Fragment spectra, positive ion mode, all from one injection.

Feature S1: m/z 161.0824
92.0495  9 C6H6N+ (C2H3N3 lost);
93.0448  64 C5H5N2+ (C3H4N2 lost);
95.0603  21 C5H7N2+ (C3H2N2 lost);
96.0444  23;
111.0554  11;
119.0606  21 C7H7N2+ (CH2N2 lost);
120.0557  96 C6H6N3+ (C2H3N lost);
121.0635  30 C6H7N3+•;
134.0714  19 C7H8N3+ (HCN lost);
161.0825  100 C8H9N4+ precursor
Identity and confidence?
Composition C8H9N4+; not identified further. Confidence 1.00. Eluted at 0.0 min.

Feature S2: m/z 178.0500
88.0215  7;
95.0490  8 C6H7O+ (C3HNO2 lost);
122.0602  10 C7H8NO+ (C2O2 lost);
135.0315  7;
150.0551  100 C8H8NO2+ (CO lost);
178.0500  32 C9H8NO3+ precursor
Best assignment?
Composition C9H8NO3+; not identified further. Confidence 1.00. Eluted at 0.0 min.

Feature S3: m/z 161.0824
79.0291  10 C4H3N2+ (C4H6N2 lost);
92.0496  11 C6H6N+ (C2H3N3 lost);
93.0448  58 C5H5N2+ (C3H4N2 lost);
95.0605  15 C5H7N2+ (C3H2N2 lost);
96.0444  25;
119.0605  21 C7H7N2+ (CH2N2 lost);
120.0557  91 C6H6N3+ (C2H3N lost);
121.0635  26 C6H7N3+•;
134.0714  20 C7H8N3+ (HCN lost);
161.0824  100 C8H9N4+ precursor
Which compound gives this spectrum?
Composition C8H9N4+; not identified further. Confidence 1.00. Eluted at 0.1 min.

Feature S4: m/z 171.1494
83.0857  13 C6H11+ (C3H8N2O lost);
89.0710  72 C3H9N2O+ (C6H10 lost);
111.0442  2;
171.1493  100 C9H19N2O+ precursor
What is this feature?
Ion C9H19N2O+, likely [M+H]+ of C9H18N2O; structure open. Confidence 0.93. Eluted at 0.2 min.

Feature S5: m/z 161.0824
79.0293  11 C4H3N2+ (C4H6N2 lost);
93.0448  59 C5H5N2+ (C3H4N2 lost);
95.0603  20 C5H7N2+ (C3H2N2 lost);
96.0444  26;
111.0553  11;
119.0605  21 C7H7N2+ (CH2N2 lost);
120.0557  84 C6H6N3+ (C2H3N lost);
121.0634  29 C6H7N3+•;
134.0713  19 C7H8N3+ (HCN lost);
161.0825  100 C8H9N4+ precursor
Annotation?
Composition C8H9N4+; not identified further. Confidence 0.97. Eluted at 0.2 min.

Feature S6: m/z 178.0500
88.0216  11;
95.0490  7 C6H7O+ (C3HNO2 lost);
122.0602  11 C7H8NO+ (C2O2 lost);
135.0313  9;
150.0551  100 C8H8NO2+ (CO lost);
178.0499  35 C9H8NO3+ precursor
What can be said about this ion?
Composition C9H8NO3+; not identified further. Confidence 1.00. Eluted at 0.2 min.

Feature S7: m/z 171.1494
83.0855  13 C6H11+ (C3H8N2O lost);
89.0710  63 C3H9N2O+ (C6H10 lost);
97.1012  2;
141.9217  2;
171.1492  100 C9H19N2O+ precursor
Identity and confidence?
Ion C9H19N2O+, likely [M+H]+ of C9H18N2O; structure open. Confidence 0.94. Eluted at 0.2 min.
Chance of each structure for C9H18N2O [M+H]+: 1-Cyclohexyl-3-ethylurea, CCNC(=O)NC1CCCCC1 30%; 3-Cyclohexyl-1,1-dimethylurea, CN(C)C(=O)NC1CCCCC1 5%; none of these 65%

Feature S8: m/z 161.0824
79.0293  14 C4H3N2+ (C4H6N2 lost);
92.0494  12 C6H6N+ (C2H3N3 lost);
93.0448  59 C5H5N2+ (C3H4N2 lost);
95.0604  18 C5H7N2+ (C3H2N2 lost);
96.0444  27;
119.0605  22 C7H7N2+ (CH2N2 lost);
120.0557  95 C6H6N3+ (C2H3N lost);
121.0636  22 C6H7N3+•;
134.0713  18 C7H8N3+ (HCN lost);
161.0824  100 C8H9N4+ precursor
Best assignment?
Composition C8H9N4+; not identified further. Confidence 1.00. Eluted at 0.3 min.

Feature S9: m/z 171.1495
83.0857  14 C6H11+ (C3H8N2O lost);
89.0710  77 C3H9N2O+ (C6H10 lost);
106.1322  2;
171.1492  100 C9H19N2O+ precursor
Identity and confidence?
Ion C9H19N2O+, likely [M+H]+ of C9H18N2O; structure open. Confidence 0.92. Eluted at 0.3 min.

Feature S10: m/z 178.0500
88.0219  5;
95.0492  7 C6H7O+ (C3HNO2 lost);
122.0602  11 C7H8NO+ (C2O2 lost);
135.0315  7;
141.0542  3;
150.0552  100 C8H8NO2+ (CO lost);
178.0498  33 C9H8NO3+ precursor
What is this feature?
Composition C9H8NO3+; not identified further. Confidence 1.00. Eluted at 0.4 min.

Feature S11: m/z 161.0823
79.0293  12 C4H3N2+ (C4H6N2 lost);
93.0447  60 C5H5N2+ (C3H4N2 lost);
95.0603  17 C5H7N2+ (C3H2N2 lost);
96.0443  22;
111.0553  12;
119.0603  20 C7H7N2+ (CH2N2 lost);
120.0556  89 C6H6N3+ (C2H3N lost);
121.0634  28 C6H7N3+•;
134.0712  17 C7H8N3+ (HCN lost);
161.0822  100 C8H9N4+ precursor
Best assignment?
Composition C8H9N4+; not identified further. Confidence 1.00. Eluted at 0.5 min.

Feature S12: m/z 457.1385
76.0218  46 C2H6NS+;
116.0165  10 C4H6NOS+;
122.0601  23 C7H8NO+;
130.0498  11 C5H8NO3+;
144.0115  11 C5H6NO2S+;
150.0551  20 C8H8NO2+;
162.0220  58 C5H8NO3S+;
179.0486  100;
233.0591  26;
308.0904  84 C10H18N3O6S+ (C8H7NO2 lost)
Which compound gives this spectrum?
Ion C18H25N4O8S+, likely [M+H]+ of C18H24N4O8S; structure open. Likely class: Carboxylic acids and derivatives. Confidence 0.96. Eluted at 0.6 min.

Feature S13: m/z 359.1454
108.0443  22 C6H6NO+;
136.0393  4 C7H6NO2+;
140.0705  30 C7H10NO2+;
162.0550  29 C9H8NO2+ (C6H15NO6 lost);
197.0919  9 C9H13N2O3+ (C6H10O5 lost);
218.0812  7 C12H12NO3+ (C3H11NO5 lost);
257.0916  8 C14H13N2O3+ (CH10O5 lost);
275.1023  100 C14H15N2O4+ (CH8O4 lost);
305.1125  12 C15H17N2O5+ (3 H2O lost);
323.1235  20 C15H19N2O6+ (2 H2O lost)
What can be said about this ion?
Ion C15H23N2O8+, likely [M+H]+ of C15H22N2O8; structure open. Confidence 0.96. Eluted at 0.6 min.

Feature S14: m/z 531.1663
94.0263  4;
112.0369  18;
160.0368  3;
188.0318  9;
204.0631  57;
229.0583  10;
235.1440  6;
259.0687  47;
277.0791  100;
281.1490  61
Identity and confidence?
Unassigned. Eluted at 0.6 min.

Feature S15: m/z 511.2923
84.0807  8 C5H10N+;
98.0964  15 C6H12N+;
100.0755  10 C5H10NO+;
155.1179  15 C8H15N2O+;
214.1914  7 C11H24N3O+;
251.0699  19 C16H11O3+;
265.0854  26 C17H13O3+;
476.2543  7 C28H34N3O4+ (H2O + NH3 lost);
493.2808  100 C28H37N4O4+ (H2O lost);
511.2919  33 C28H39N4O5+ precursor
What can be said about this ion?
Ion C28H39N4O5+, likely [M+H]+ of C28H38N4O5; structure open. Confidence 0.97. Eluted at 0.6 min.

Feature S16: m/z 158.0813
112.0756  100 C6H10NO+ (CH2O2 lost);
116.0705  39 C5H10NO2+ (C2H2O lost);
140.0705  6 C7H10NO2+ (H2O lost);
158.0812  12 C7H12NO3+ precursor
Identity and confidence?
N-acetylproline, CC(=O)N1CCCC1C(=O)O; C7H11NO3, [M+H]+. No standard was run. Likely class: Carboxylic acids and derivatives. Confidence 0.92. Eluted at 0.7 min.
Chance of each structure for C7H11NO3 [M+H]+: N-acetylproline, CC(=O)N1CCCC1C(=O)O 92%; none of these 8%

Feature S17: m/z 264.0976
82.0289  42 C4H4NO+ (C8H10N2O3 lost);
84.9598  4;
99.0553  100 C4H7N2O+ (C8H7NO3 lost);
100.0393  9 C4H6NO2+ (C8H8N2O2 lost);
134.0602  4;
138.0550  4 C7H8NO2+ (C5H6N2O2 lost);
178.0500  14 C9H8NO3+ (C3H6N2O lost);
219.0768  3;
247.0713  7 C12H11N2O4+ (NH3 lost)
What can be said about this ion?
Composition C12H14N3O4+; not identified further. Likely class: Carboxylic acids and derivatives. Confidence 0.99. Eluted at 0.7 min.

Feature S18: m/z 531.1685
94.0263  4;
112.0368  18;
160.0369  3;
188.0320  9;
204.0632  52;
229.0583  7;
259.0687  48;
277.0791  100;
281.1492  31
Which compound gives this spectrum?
Not annotated. Eluted at 0.7 min.

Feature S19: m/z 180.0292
81.0337  17 C5H5O+ (C3HNO3 lost);
96.0444  57 C5H6NO+ (C3O3 lost);
106.0288  2;
108.0443  4 C6H6NO+ (C2O3 lost);
109.0284  4 C6H5O2+ (C2HNO2 lost);
124.0393  7 C6H6NO2+ (C2O2 lost);
135.0315  8 C7H5NO2+•;
152.0343  41 C7H6NO3+ (CO lost);
165.0423  2;
180.0292  100 C8H6NO4+ precursor
Identity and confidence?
Composition C8H6NO4+; not identified further. Confidence 0.99. Eluted at 0.7 min.
Chance of each structure for C8H5NO4 [M+H]+: 7-hydroxy-4H-1,4-benzoxazine-2,3-dione, O=c1[nH]c2ccc(O)cc2oc1=O 28%; none of these 72%

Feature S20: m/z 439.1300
84.0446  4;
130.0499  3;
150.0552  2;
164.0166  100 C8H6NOS+;
177.0329  2;
190.0322  12 C10H8NOS+;
207.0589  11 C10H11N2OS+;
293.0584  7 C13H13N2O4S+ (C5H10N2O3 lost);
310.0836  3;
364.0964  3
What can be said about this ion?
Ion C18H23N4O7S+, likely [M+H]+ of C18H22N4O7S; structure open. Likely class: Carboxylic acids and derivatives. Confidence 0.99. Eluted at 0.8 min.

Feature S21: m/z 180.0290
81.0337  16 C5H5O+ (C3HNO3 lost);
96.0444  61 C5H6NO+ (C3O3 lost);
106.0286  2;
108.0443  4 C6H6NO+ (C2O3 lost);
109.0285  3 C6H5O2+ (C2HNO2 lost);
124.0394  6 C6H6NO2+ (C2O2 lost);
135.0315  9 C7H5NO2+•;
152.0342  38 C7H6NO3+ (CO lost);
165.0421  5;
180.0292  100 C8H6NO4+ precursor
Best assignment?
Composition C8H6NO4+; not identified further. Confidence 0.99. Eluted at 0.8 min.

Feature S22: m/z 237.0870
112.0394  3 C5H6NO2+ (C6H7NO2 lost);
126.0550  3 C6H8NO2+ (C5H5NO2 lost);
136.0394  5 C7H6NO2+ (C4H7NO2 lost);
138.0550  3 C7H8NO2+ (C4H5NO2 lost);
139.0502  13 C6H7N2O2+ (C5H6O2 lost);
166.0499  7 C8H8NO3+ (C3H5NO lost);
177.0659  3 C9H9N2O2+ (C2H4O2 lost);
181.0973  2 C9H13N2O2+ (C2O2 lost);
209.0921  12 C10H13N2O3+ (CO lost);
237.0871  100 C11H13N2O4+ precursor
What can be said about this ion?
Composition C11H13N2O4+; not identified further. Confidence 0.99. Eluted at 0.8 min.

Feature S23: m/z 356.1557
81.0337  17 C5H5O+;
85.0285  64 C4H5O2+;
87.0077  29 C3H3O3+;
97.0284  30 C5H5O2+;
105.0182  71 C3H5O4+;
109.0285  24 C6H5O2+;
127.0390  100 C6H7O3+;
145.0496  23 C6H9O4+;
231.0499  32;
303.1073  24 C13H19O8+ (2 H2O + NH3 lost)
Identity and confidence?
Ion C13H26NO10+, likely [M+NH4]+ of C13H22O10; structure open. Confidence 1.00. Eluted at 0.8 min.

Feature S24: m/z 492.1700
85.0284  16 C4H5O2+;
118.0649  19 C8H8N+;
132.0444  32 C8H6NO+;
133.0607  16;
150.0550  100 C8H8NO2+;
168.0655  55 C8H10NO3+;
174.0546  12 C10H8NO2+;
210.0754  11 C10H12NO4+;
312.1078  11 C14H18NO7+ (C6H12O6 lost);
330.1172  16 C14H20NO8+ (C6H10O5 lost)
Annotation?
Ion C20H30NO13+, likely [M+H]+ of C20H29NO13; structure open. Confidence 0.93. Eluted at 0.8 min.

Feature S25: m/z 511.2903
84.0807  5 C5H10N+;
98.0964  10 C6H12N+;
100.0757  5 C5H10NO+;
155.1178  17 C8H15N2O+;
214.1918  11 C11H24N3O+;
251.0699  24 C16H11O3+;
265.0856  26 C17H13O3+;
476.2522  6 C28H34N3O4+ (H2O + NH3 lost);
493.2807  100 C28H37N4O4+ (H2O lost);
511.2903  47 C28H39N4O5+ precursor
Identity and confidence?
Ion C28H39N4O5+, likely [M+H]+ of C28H38N4O5; structure open. Confidence 0.96. Eluted at 0.8 min.

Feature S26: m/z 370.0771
95.0127  9 C5H3O2+;
110.0601  27 C6H8NO+;
138.0549  100 C7H8NO2+;
141.0182  5 C6H5O4+;
166.0499  79 C8H8NO3+;
178.0499  8 C9H8NO3+ (C6H8O7 lost);
310.1031  3
Annotation?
Composition C15H16NO10+; not identified further. Confidence 0.97. Eluted at 0.9 min.

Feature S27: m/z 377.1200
85.0284  3;
96.0444  3;
124.0392  2;
152.0342  48 C7H6NO3+;
180.0291  100 C8H6NO4+ (C6H15NO6 lost);
198.0396  32 C8H8NO5+ (C6H13NO5 lost)
Which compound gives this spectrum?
Ion C14H21N2O10+, likely [M+NH4]+ of C14H17NO10; structure open. Confidence 0.91. Eluted at 0.9 min.
Chance of each structure for C14H17NO10 [M+NH4]+: TRIBOA-glucoside, O=C1C(OC2OC(CO)C(O)C(O)C2O)Oc2cc(O)ccc2N1O 38%; Triglochinin, N#CC(OC1OC(CO)C(O)C(O)C1O)=C(C=CC(=O)O)CC(=O)O 3%; none of these 59%

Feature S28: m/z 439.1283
130.0498  4;
150.0552  3;
164.0165  100 C8H6NOS+;
190.0321  13 C10H8NOS+;
207.0585  12 C10H11N2OS+;
240.0177  4;
280.0129  4;
293.0591  6 C13H13N2O4S+ (C5H10N2O3 lost);
310.0843  5 C13H16N3O4S+ (C5H7NO3 lost);
364.0957  4 C16H18N3O5S+ (C2H5NO2 lost)
Annotation?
Ion C18H23N4O7S+, likely [M+H]+ of C18H22N4O7S; structure open. Likely class: Carboxylic acids and derivatives. Confidence 0.99. Eluted at 0.9 min.

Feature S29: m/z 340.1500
84.0444  24 C4H6NO+;
102.0550  2;
130.0499  100 C5H8NO3+;
138.0550  2;
166.0495  7 C8H8NO3+ (C7H14N2O3 lost);
223.0717  4 C10H11N2O4+ (C5H11NO2 lost);
263.0665  6 C12H11N2O5+ (C3H11NO lost);
277.0819  5 C13H13N2O5+ (C2H9NO lost);
280.0924  28 C12H14N3O5+ (C3H8O lost);
295.0910  12
Identity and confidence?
Composition C15H22N3O6+; not identified further. Confidence 0.97. Eluted at 0.9 min.

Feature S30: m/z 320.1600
82.0652  44 C5H8N+;
84.0809  67 C5H10N+;
94.0653  7 C6H8N+;
108.0807  5 C7H10N+;
113.0710  7 C5H9N2O+;
120.0808  25 C8H10N+;
137.1073  26 C8H13N2+ (C8H9NO4 lost);
155.1179  38 C8H15N2O+ (C8H7NO3 lost);
182.1288  100 C9H16N3O+ (C7H6O3 lost);
320.1599  18 C16H22N3O4+ precursor
What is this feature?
Level 4: C16H21N3O4 | [M+H]+. Eluted at 0.9 min.

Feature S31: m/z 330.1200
85.0285  24 C4H5O2+;
97.0282  5 C5H5O2+;
127.0391  5 C6H7O3+;
136.0393  100 C7H6NO2+ (C7H14O6 lost);
150.0550  5 C8H8NO2+ (C6H12O6 lost);
168.0290  16 C7H6NO4+ (C7H14O4 lost);
168.0655  36 C8H10NO3+ (C6H10O5 lost);
178.0500  4;
214.0502  7 C12H8NO3+ (C2H12O5 lost);
294.0968  4
What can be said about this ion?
Ion C14H20NO8+, likely [M+H]+ of C14H19NO8; structure open. Confidence 0.97. Eluted at 0.9 min.
Chance of each structure for C14H19NO8 [M+H]+: COC(=O)c1cccc(OC2OC(CO)C(O)C(O)C2O)c1N (in silico) 15%; COC(=O)c1cc(N)ccc1OC1OC(CO)C(O)C(O)C1O 9%; none of these 76%

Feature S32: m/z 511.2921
98.0963  16 C6H12N+;
100.0757  13 C5H10NO+;
155.1175  20 C8H15N2O+;
161.0211  15;
214.1917  15 C11H24N3O+;
234.0380  13 C9H6N4O4+•;
251.0702  23 C16H11O3+;
265.0854  47 C17H13O3+;
493.2807  100 C28H37N4O4+ (H2O lost);
511.2904  71 C28H39N4O5+ precursor
What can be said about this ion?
Ion C28H39N4O5+, likely [M+H]+ of C28H38N4O5; structure open. Confidence 0.94. Eluted at 0.9 min.

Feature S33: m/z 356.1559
85.0284  73 C4H5O2+;
87.0077  26 C3H3O3+;
97.0285  29 C5H5O2+;
105.0182  75 C3H5O4+;
109.0286  21 C6H5O2+;
127.0389  100 C6H7O3+;
138.0546  25;
145.0494  29 C6H9O4+;
166.0500  63 C8H8NO3+ (C5H18O7 lost);
231.0496  35
What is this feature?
Composition C13H26NO10+; not identified further. Confidence 1.00. Eluted at 1.0 min.

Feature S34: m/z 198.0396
81.0336  13 C5H5O+ (C3H3NO4 lost);
96.0443  30 C5H6NO+ (C3H2O4 lost);
108.0443  8 C6H6NO+ (C2H2O4 lost);
109.0283  7 C6H5O2+ (C2H3NO3 lost);
124.0392  10 C6H6NO2+ (C2H2O3 lost);
127.0389  2;
135.0313  3;
152.0342  61 C7H6NO3+ (CH2O2 lost);
180.0290  100 C8H6NO4+ (H2O lost)
Which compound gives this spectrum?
Composition C8H8NO5+; not identified further. Confidence 1.00. Eluted at 1.0 min.

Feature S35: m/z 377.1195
85.0284  3;
96.0443  3;
124.0392  2;
152.0342  49 C7H6NO3+;
180.0291  100 C8H6NO4+ (C6H15NO6 lost);
198.0396  31 C8H8NO5+ (C6H13NO5 lost)
Identity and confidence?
Ion C14H21N2O10+, likely [M+NH4]+ of C14H17NO10; structure open. Confidence 0.91. Eluted at 1.0 min.
Chance of each structure for C14H17NO10 [M+NH4]+: TRIBOA-glucoside, O=C1C(OC2OC(CO)C(O)C(O)C2O)Oc2cc(O)ccc2N1O 38%; Triglochinin, N#CC(OC1OC(CO)C(O)C(O)C1O)=C(C=CC(=O)O)CC(=O)O 3%; none of these 59%

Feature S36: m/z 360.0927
81.0336  3;
85.0284  3;
96.0443  7 C5H6NO+;
108.0444  2;
109.0284  2;
124.0393  3;
152.0342  50 C7H6NO3+;
180.0291  100 C8H6NO4+ (C6H12O6 lost);
198.0396  12 C8H8NO5+ (C6H10O5 lost)
Best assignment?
Composition C14H18NO10+; not identified further. Confidence 1.00. Eluted at 1.0 min.

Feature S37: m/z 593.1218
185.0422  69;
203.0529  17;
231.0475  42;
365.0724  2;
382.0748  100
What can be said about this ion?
Not annotated. Eluted at 1.0 min.

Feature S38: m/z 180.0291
81.0336  18 C5H5O+ (C3HNO3 lost);
82.0288  1;
96.0443  60 C5H6NO+ (C3O3 lost);
106.0287  2;
108.0443  4 C6H6NO+ (C2O3 lost);
109.0284  4 C6H5O2+ (C2HNO2 lost);
124.0393  7 C6H6NO2+ (C2O2 lost);
135.0314  8 C7H5NO2+•;
152.0342  39 C7H6NO3+ (CO lost);
180.0291  100 C8H6NO4+ precursor
What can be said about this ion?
Composition C8H6NO4+; not identified further. Confidence 0.99. Eluted at 1.0 min.
Chance of each structure for C8H5NO4 [M+H]+: 7-hydroxy-4H-1,4-benzoxazine-2,3-dione, O=c1[nH]c2ccc(O)cc2oc1=O 28%; none of these 72%

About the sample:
Sample origin: Zea mays, Bacillus subtilis
Instrument: Q-Exactive
Preparation in this study: Plant tissue extracts analysed by untargeted LC-MS/MS on a Q-Exactive.
Study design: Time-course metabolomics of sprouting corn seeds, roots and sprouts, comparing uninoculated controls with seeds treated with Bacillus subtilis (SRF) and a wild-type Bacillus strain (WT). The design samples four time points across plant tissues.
Run details: material: sprout; time: time point T3
Project: Corn Time Laps II
Tags: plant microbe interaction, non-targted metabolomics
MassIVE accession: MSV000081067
